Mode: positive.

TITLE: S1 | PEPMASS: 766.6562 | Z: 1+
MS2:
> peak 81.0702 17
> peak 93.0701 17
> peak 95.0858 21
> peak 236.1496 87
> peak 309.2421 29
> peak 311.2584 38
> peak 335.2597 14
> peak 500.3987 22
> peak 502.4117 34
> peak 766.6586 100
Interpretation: Level 3: DGTS 36:1 | C46H87NO7 | [M+H]+. Elutes at 9.7 min.
Annotated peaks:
  81.0702 = C6H9+
  93.0701 = C7H9+
  95.0858 = C7H11+
  236.1496 = C10H22NO5+
  309.2421 = C19H33O3+
  311.2584 = C19H35O3+
  335.2597 = C21H35O3+
  502.4117 = C28H56NO6+
  766.6586 = precursor

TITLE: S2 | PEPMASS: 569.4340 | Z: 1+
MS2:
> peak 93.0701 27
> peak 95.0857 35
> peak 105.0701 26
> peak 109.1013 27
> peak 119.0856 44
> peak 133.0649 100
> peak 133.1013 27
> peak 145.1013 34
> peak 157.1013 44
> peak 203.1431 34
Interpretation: Ion formula probably C40H57O2+. Elutes at 9.8 min.
Annotated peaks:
  93.0701 = C7H9+
  95.0857 = C7H11+
  105.0701 = C8H9+
  109.1013 = C8H13+
  119.0856 = C9H11+
  133.0649 = C9H9O+
  133.1013 = C10H13+
  145.1013 = C11H13+
  157.1013 = C12H13+
  203.1431 = C14H19O+

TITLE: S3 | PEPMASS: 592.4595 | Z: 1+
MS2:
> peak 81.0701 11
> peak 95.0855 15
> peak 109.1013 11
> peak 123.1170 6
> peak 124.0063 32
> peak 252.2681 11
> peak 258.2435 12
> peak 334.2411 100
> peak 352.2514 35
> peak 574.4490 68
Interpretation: Ion C32H66NO6S+, likely [M+H]+ of C32H65NO6S; structure open. Class: Fatty Acyls. Elutes at 9.9 min.
Annotated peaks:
  81.0701 = C6H9+
  95.0855 = C7H11+
  109.1013 = C8H13+
  123.1170 = C9H15+
  124.0063 = C2H6NO3S+
  252.2681 = C17H34N+
  258.2435 = C15H32NO2+
  334.2411 = C17H36NO3S+
  352.2514 = C17H38NO4S+
  574.4490 = C32H64NO5S+ (H2O lost)
Candidates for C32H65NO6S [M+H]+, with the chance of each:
  CC(C)CCCCCCCCCCCC(O)C(CS(=O)(=O)O)NC(=O)C(O)CCCCCCCCCCC(C)C 0.11
  CCCCCCCCCCCCCCC(O)C(CS(=O)(=O)O)NC(=O)C(O)CCCCCCCCCCCCC 0.03
  none of these 0.86

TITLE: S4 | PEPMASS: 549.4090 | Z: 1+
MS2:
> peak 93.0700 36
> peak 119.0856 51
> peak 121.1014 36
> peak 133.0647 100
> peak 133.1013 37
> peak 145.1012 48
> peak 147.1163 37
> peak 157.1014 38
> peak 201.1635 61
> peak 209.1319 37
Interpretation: Ion formula probably C40H53O+. Class: Prenol lipids. Elutes at 10.1 min.
Annotated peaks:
  93.0700 = C7H9+
  119.0856 = C9H11+
  121.1014 = C9H13+
  133.0647 = C9H9O+
  133.1013 = C10H13+
  145.1012 = C11H13+
  147.1163 = C11H15+
  157.1014 = C12H13+
  201.1635 = C15H21+
  209.1319 = C16H17+

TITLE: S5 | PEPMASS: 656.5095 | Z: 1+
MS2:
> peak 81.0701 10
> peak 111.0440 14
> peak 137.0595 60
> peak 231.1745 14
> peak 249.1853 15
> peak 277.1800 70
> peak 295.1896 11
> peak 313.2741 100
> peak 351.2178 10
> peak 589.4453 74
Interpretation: Ion C37H70NO8+, likely [M+NH4]+ of C37H66O8; structure open. Elutes at 10.1 min.
Annotated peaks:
  81.0701 = C6H9+
  111.0440 = C6H7O2+
  137.0595 = C8H9O2+
  231.1745 = C16H23O+
  249.1853 = C16H25O2+
  277.1800 = C17H25O3+
  295.1896 = C17H27O4+
  313.2741 = C19H37O3+
  351.2178 = C20H31O5+
  589.4453 = C36H61O6+ (CH9NO2 lost)

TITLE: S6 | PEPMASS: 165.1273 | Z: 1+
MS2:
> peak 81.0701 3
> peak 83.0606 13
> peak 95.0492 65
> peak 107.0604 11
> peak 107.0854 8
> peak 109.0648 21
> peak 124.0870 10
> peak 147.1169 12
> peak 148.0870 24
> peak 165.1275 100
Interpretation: The ion is C11H17O+. Elutes at 10.4 min.
Annotated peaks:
  81.0701 = C6H9+ (C5H8O lost)
  95.0492 = C6H7O+ (C5H10 lost)
  107.0854 = C8H11+ (C3H6O lost)
  109.0648 = C7H9O+ (C4H8 lost)
  147.1169 = C11H15+ (H2O lost)
  165.1275 = precursor

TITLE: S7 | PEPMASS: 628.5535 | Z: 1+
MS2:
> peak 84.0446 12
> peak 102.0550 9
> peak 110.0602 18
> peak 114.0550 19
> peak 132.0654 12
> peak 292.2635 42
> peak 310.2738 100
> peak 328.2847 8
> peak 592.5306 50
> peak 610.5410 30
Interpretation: The ion is C37H74NO6+. Elutes at 10.4 min.
Annotated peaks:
  84.0446 = C4H6NO+
  102.0550 = C4H8NO2+
  110.0602 = C6H8NO+
  114.0550 = C5H8NO2+
  132.0654 = C5H10NO3+
  292.2635 = C19H34NO+
  310.2738 = C19H36NO2+
  328.2847 = C19H38NO3+
  592.5306 = C37H70NO4+ (2 H2O lost)
  610.5410 = C37H72NO5+ (H2O lost)

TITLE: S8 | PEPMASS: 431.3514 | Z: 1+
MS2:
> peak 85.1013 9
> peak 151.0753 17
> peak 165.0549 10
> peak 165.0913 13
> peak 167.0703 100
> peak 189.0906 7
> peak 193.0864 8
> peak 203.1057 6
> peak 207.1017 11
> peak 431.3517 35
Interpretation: The ion is C28H47O3+. Elutes at 10.5 min.
Annotated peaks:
  85.1013 = C6H13+
  151.0753 = C9H11O2+
  165.0549 = C9H9O3+
  165.0913 = C10H13O2+
  167.0703 = C9H11O3+
  189.0906 = C12H13O2+
  193.0864 = C11H13O3+
  207.1017 = C12H15O3+
  431.3517 = precursor

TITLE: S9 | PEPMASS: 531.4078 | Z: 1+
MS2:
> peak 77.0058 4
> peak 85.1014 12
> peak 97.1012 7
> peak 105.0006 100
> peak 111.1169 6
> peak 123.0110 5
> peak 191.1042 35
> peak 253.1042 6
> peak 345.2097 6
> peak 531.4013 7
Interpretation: Ion C30H59O5S+, likely [M+H]+ of C30H58O5S; structure open. Class: Carboxylic acids and derivatives. Elutes at 10.5 min.
Annotated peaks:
  77.0058 = C2H5OS+
  85.1014 = C6H13+
  97.1012 = C7H13+
  105.0006 = C3H5O2S+
  111.1169 = C8H15+
  123.0110 = C3H7O3S+
  345.2097 = C18H33O4S+
Candidates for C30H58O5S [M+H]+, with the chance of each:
  Didodecyl 3,3'-sulphinylbispropionate, CCCCCCCCCCCCOC(=O)CC[S+]([O-])CCC(=O)OCCCCCCCCCCCC 0.30
  CCCCCCCCCCCCOC(=O)CCSCCC(=O)OCCCCCCC(O)CCCCC 0.04
  CCCCCCCCCCCCOC(=O)CCSCC(O)C(=O)OCCCCCCCCCCCC 0.03
  CCCCCCCCCCCCOC(=O)CCSCCC(=O)OCCCCCCCCCCCCO (in silico) 0.03
  none of these 0.60

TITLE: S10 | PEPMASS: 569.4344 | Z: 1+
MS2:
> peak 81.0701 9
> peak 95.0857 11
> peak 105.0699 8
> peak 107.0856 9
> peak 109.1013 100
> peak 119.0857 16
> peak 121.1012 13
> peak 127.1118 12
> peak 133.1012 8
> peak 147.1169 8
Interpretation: The ion is C40H57O2+. Elutes at 10.6 min.
Annotated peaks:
  81.0701 = C6H9+
  95.0857 = C7H11+
  105.0699 = C8H9+
  107.0856 = C8H11+
  109.1013 = C8H13+
  119.0857 = C9H11+
  121.1012 = C9H13+
  127.1118 = C8H15O+
  133.1012 = C10H13+
  147.1169 = C11H15+

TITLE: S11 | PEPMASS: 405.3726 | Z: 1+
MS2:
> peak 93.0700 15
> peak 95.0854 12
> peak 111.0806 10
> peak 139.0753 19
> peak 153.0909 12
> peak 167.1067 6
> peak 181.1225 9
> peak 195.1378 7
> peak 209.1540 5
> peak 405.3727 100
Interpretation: Formula only (level 4): ion C27H49O2+; adduct uncertain. Elutes at 10.6 min.
Annotated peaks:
  93.0700 = C7H9+
  95.0854 = C7H11+
  111.0806 = C7H11O+
  139.0753 = C8H11O2+
  153.0909 = C9H13O2+
  167.1067 = C10H15O2+
  181.1225 = C11H17O2+
  195.1378 = C12H19O2+
  209.1540 = C13H21O2+
  405.3727 = precursor

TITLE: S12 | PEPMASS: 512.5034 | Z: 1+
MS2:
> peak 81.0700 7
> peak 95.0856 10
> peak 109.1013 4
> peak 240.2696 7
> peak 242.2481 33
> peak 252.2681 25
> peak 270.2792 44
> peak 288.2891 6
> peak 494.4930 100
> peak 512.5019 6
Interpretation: Ion C32H66NO3+, likely [M+H]+ of C32H65NO3; structure open. Class: Sphingolipids. Elutes at 10.8 min.
Annotated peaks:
  81.0700 = C6H9+
  95.0856 = C7H11+
  109.1013 = C8H13+
  240.2696 = C16H34N+
  242.2481 = C15H32NO+
  252.2681 = C17H34N+
  270.2792 = C17H36NO+
  288.2891 = C17H38NO2+
  494.4930 = C32H64NO2+ (H2O lost)
  512.5019 = precursor

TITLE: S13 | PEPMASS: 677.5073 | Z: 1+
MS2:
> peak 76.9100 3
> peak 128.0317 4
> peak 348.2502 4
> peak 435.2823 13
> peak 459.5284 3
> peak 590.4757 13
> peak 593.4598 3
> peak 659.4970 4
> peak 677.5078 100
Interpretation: Ion C37H70N2NaO7+, likely [M+Na]+ of C37H70N2O7; structure open. Elutes at 10.8 min.
Annotated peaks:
  128.0317 = C3H7NNaO3+
  348.2502 = C19H35NNaO3+
  435.2823 = C22H40N2NaO5+
  659.4970 = C37H68N2NaO6+ (H2O lost)
  677.5078 = precursor
Candidates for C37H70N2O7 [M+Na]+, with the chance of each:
  CC(C)CCCCCCCCCCCC(=O)OC(CCCCCCCCCCCC(C)C)CC(=O)NCC(=O)NC(CO)C(=O)O 0.50
  NAGlySer 15:0/17:0, CCCCCCCCCCCCCCC(=O)OC(CCCCCCCC)CCCCCCCC(=O)NCC(=O)NC(CO)C(=O)O 0.11
  CCCC(C)CCCCCCCCCC(CC(=O)NCC(=O)NC(CO)C(=O)O)OC(=O)CCCCCCCCCCCC(C)C 0.04
  none of these 0.35

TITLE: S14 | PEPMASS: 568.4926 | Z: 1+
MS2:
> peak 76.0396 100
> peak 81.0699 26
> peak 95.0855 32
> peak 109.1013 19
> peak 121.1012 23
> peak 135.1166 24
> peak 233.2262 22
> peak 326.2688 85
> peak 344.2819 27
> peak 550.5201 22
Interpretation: Ion C34H66NO5+, likely [M+H]+ of C34H65NO5; structure open. Class: Carboxylic acids and derivatives. Elutes at 11.3 min.
Annotated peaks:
  76.0396 = C2H6NO2+
  81.0699 = C6H9+
  95.0855 = C7H11+
  109.1013 = C8H13+
  121.1012 = C9H13+
  135.1166 = C10H15+
  233.2262 = C17H29+
  326.2688 = C19H36NO3+
Candidates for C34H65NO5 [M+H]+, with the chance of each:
  CC(C)CCCCCCCCCCCC(=O)OC(CCCCCCCCCCCC(C)C)CC(=O)NCC(=O)O 0.48
  none of these 0.52

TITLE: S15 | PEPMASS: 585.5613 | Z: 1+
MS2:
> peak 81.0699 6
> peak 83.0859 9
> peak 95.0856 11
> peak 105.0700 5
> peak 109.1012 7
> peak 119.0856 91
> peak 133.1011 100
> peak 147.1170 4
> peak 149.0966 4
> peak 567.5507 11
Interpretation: Ion formula probably C40H73O2+. Elutes at 11.4 min.
Annotated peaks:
  81.0699 = C6H9+
  83.0859 = C6H11+
  95.0856 = C7H11+
  105.0700 = C8H9+
  109.1012 = C8H13+
  119.0856 = C9H11+
  133.1011 = C10H13+
  147.1170 = C11H15+
  567.5507 = C40H71O+ (H2O lost)

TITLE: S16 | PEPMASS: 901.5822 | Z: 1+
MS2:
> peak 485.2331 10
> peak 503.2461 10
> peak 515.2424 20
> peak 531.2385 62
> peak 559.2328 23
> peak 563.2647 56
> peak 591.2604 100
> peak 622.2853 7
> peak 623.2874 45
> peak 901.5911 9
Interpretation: Ion C56H77N4O6+, likely [M+H]+ of C56H76N4O6; structure open. Class: Tetrapyrroles and derivatives. Elutes at 11.5 min.
Annotated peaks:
  531.2385 = C33H31N4O3+
  559.2328 = C34H31N4O4+
  563.2647 = C34H35N4O4+
  591.2604 = C35H35N4O5+
  623.2874 = C36H39N4O6+
  901.5911 = precursor

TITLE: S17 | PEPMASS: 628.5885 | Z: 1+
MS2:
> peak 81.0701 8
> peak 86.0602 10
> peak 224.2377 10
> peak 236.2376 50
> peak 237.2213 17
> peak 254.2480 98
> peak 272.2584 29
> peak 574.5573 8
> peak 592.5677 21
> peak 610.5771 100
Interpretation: Ion C38H78NO5+, likely [M+H]+ of C38H77NO5; structure open. Elutes at 13.0 min.
Annotated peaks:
  81.0701 = C6H9+
  86.0602 = C4H8NO+
  224.2377 = C15H30N+
  236.2376 = C16H30N+
  237.2213 = C16H29O+
  254.2480 = C16H32NO+
  272.2584 = C16H34NO2+
  574.5573 = C38H72NO2+ (3 H2O lost)
  592.5677 = C38H74NO3+ (2 H2O lost)
  610.5771 = C38H76NO4+ (H2O lost)

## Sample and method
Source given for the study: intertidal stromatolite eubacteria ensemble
Acquired on: Q Exactive
Preparation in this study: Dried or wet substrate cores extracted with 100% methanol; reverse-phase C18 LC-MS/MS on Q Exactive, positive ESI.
Material: stromatolite substrate core
Method: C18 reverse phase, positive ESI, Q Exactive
Extract: methanol (100%)
Setting: Lower of pool
Core depth: top
Time: day 2
Project: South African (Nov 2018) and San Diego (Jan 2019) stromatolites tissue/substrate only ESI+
